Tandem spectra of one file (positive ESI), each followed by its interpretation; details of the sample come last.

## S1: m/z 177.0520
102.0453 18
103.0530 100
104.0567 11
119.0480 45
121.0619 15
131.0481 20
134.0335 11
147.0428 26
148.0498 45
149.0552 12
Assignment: Composition C10H9O3+; not identified further. (p = 1.00). RT = 2.7 min.
Chance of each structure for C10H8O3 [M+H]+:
- 5-hydroxy-3-methyl-1-benzofuran-2-carbaldehyde, Cc1c(C=O)oc2ccc(O)cc12 8%
- Cc1cc2c(C=O)c(O)ccc2o1 (in silico) 4%
- 6-hydroxy-3-methyl-1-benzofuran-5-carbaldehyde, Cc1coc2cc(O)c(C=O)cc12 4%
- not listed 84%
Assigned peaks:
- m/z 147.0428 C9H7O2+
- m/z 131.0481 C9H7O+
- m/z 119.0480 C8H7O+
- m/z 103.0530 C8H7+

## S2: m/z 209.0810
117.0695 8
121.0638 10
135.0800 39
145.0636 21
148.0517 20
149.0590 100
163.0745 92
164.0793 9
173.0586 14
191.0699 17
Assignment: Composition C11H13O4+; not identified further. (p = 1.00). RT = 2.9 min.
Assigned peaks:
- m/z 191.0699 C11H11O3+
- m/z 173.0586 C11H9O2+
- m/z 163.0745 C10H11O2+
- m/z 149.0590 C9H9O2+
- m/z 145.0636 C10H9O+
- m/z 135.0800 C9H11O+
- m/z 121.0638 C8H9O+
- m/z 117.0695 C9H9+

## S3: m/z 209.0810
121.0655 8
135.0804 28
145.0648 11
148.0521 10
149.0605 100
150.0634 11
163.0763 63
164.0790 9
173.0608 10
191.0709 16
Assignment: Composition C11H13O4+; not identified further. (p = 1.00). RT = 2.9 min.
Assigned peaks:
- m/z 191.0709 C11H11O3+
- m/z 173.0608 C11H9O2+
- m/z 163.0763 C10H11O2+
- m/z 149.0605 C9H9O2+
- m/z 145.0648 C10H9O+
- m/z 135.0804 C9H11O+
- m/z 121.0655 C8H9O+

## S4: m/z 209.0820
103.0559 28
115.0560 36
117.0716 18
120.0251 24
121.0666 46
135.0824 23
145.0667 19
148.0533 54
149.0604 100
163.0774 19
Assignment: Composition C11H13O4+; not identified further. (p = 0.97). RT = 2.9 min.
Assigned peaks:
- m/z 149.0604 C9H9O2+
- m/z 145.0667 C10H9O+
- m/z 121.0666 C8H9O+
- m/z 117.0716 C9H9+
- m/z 115.0560 C9H7+
- m/z 103.0559 C8H7+

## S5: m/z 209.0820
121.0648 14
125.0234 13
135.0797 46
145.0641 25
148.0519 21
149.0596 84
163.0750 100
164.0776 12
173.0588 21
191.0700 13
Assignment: Composition C11H13O4+; not identified further. (p = 0.94). RT = 3.0 min.
Assigned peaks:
- m/z 191.0700 C11H11O3+
- m/z 173.0588 C11H9O2+
- m/z 163.0750 C10H11O2+
- m/z 149.0596 C9H9O2+
- m/z 145.0641 C10H9O+
- m/z 135.0797 C9H11O+
- m/z 125.0234 C6H5O3+
- m/z 121.0648 C8H9O+

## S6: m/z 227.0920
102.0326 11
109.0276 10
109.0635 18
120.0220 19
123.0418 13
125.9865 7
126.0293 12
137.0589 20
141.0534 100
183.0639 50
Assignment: C11H15O5+; most likely C11H14O5 as [M+H]+. No structure assigned. (p = 0.90). RT = 3.4 min.
Chance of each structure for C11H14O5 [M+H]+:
- Cc1c(O)c2c(oc1=O)C(C)(O)C(C)OC2 32%
- pyrenocine S, COc1cc(=O)oc2c1COC(C)C2(C)O 12%
- not listed 56%
Assigned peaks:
- m/z 183.0639 C9H11O4+
- m/z 141.0534 C7H9O3+
- m/z 137.0589 C8H9O2+
- m/z 109.0635 C7H9O+
- m/z 109.0276 C6H5O2+

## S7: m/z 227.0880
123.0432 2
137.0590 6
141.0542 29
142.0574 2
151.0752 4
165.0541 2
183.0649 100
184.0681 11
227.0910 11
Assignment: C11H15O5+; most likely C11H14O5 as [M+H]+. No structure assigned. (p = 1.00). RT = 3.4 min.
Chance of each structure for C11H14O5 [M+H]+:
- Cc1c(O)c2c(oc1=O)C(C)(O)C(C)OC2 35%
- pyrenocine S, COc1cc(=O)oc2c1COC(C)C2(C)O 12%
- not listed 53%
Assigned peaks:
- m/z 227.0910 C11H15O5+ precursor
- m/z 183.0649 C9H11O4+
- m/z 141.0542 C7H9O3+
- m/z 137.0590 C8H9O2+

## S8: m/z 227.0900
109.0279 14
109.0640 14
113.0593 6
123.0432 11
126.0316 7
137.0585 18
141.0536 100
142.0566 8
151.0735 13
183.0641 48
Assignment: C11H15O5+; most likely C11H14O5 as [M+H]+. No structure assigned. (p = 0.94). RT = 3.5 min.
Chance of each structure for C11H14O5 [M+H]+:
- Cc1c(O)c2c(oc1=O)C(C)(O)C(C)OC2 33%
- pyrenocine S, COc1cc(=O)oc2c1COC(C)C2(C)O 12%
- not listed 55%
Assigned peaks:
- m/z 183.0641 C9H11O4+
- m/z 151.0735 C9H11O2+
- m/z 141.0536 C7H9O3+
- m/z 137.0585 C8H9O2+
- m/z 123.0432 C7H7O2+
- m/z 113.0593 C6H9O2+
- m/z 109.0640 C7H9O+
- m/z 109.0279 C6H5O2+

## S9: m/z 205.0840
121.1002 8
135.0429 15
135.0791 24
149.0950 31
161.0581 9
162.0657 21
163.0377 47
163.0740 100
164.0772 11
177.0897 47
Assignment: Composition C12H13O3+; not identified further. (p = 0.91). RT = 3.5 min.
Chance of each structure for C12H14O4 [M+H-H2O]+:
- 7,8-dihydroxy-3,5,7-trimethyl-8H-isochromen-6-one, CC1=CC2=C(C)C(=O)C(C)(O)C(O)C2=CO1 14%
- not listed 86%
Assigned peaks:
- m/z 177.0897 C11H13O2+
- m/z 163.0740 C10H11O2+
- m/z 163.0377 C9H7O3+
- m/z 161.0581 C10H9O2+
- m/z 149.0950 C10H13O+
- m/z 135.0791 C9H11O+
- m/z 135.0429 C8H7O2+
- m/z 121.1002 C9H13+

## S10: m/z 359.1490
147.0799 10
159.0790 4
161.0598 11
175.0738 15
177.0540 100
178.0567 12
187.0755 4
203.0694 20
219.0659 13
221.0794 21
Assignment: Composition C20H23O6+; not identified further. (p = 0.99). RT = 4.7 min.
Chance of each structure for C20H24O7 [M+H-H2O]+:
- COc1cc(O)c2c(c1)C=CCC(O)C(O)C(=O)C=CC(C)C(C)OC2=O 26%
- Cc1cc(O)c2c(c1)C=CC(O)C(O)C(O)C(=O)C=CC(C)C(C)OC2=O 8%
- COc1cc(O)c2c(c1)C=CCC(O)C(O)C(=O)C=C(C)CC(C)OC2=O 4%
- not listed 62%
Assigned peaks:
- m/z 221.0794 C12H13O4+
- m/z 219.0659 C12H11O4+
- m/z 203.0694 C12H11O3+
- m/z 187.0755 C12H11O2+
- m/z 177.0540 C10H9O3+
- m/z 175.0738 C11H11O2+
- m/z 161.0598 C10H9O2+
- m/z 147.0799 C10H11O+

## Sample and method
Species named by the depositors: Fungi
Mass spectrometer: Xevo G2-S QTof
Extract: ethyl acetate
Medium: solid medium
Method: Xevo G2-S QTof, C18 reverse phase, ESI positive
Material: fungal culture extract
Dataset: Fungi from Brazilian Amazon -.
Keywords: Brazilian amazon
Repository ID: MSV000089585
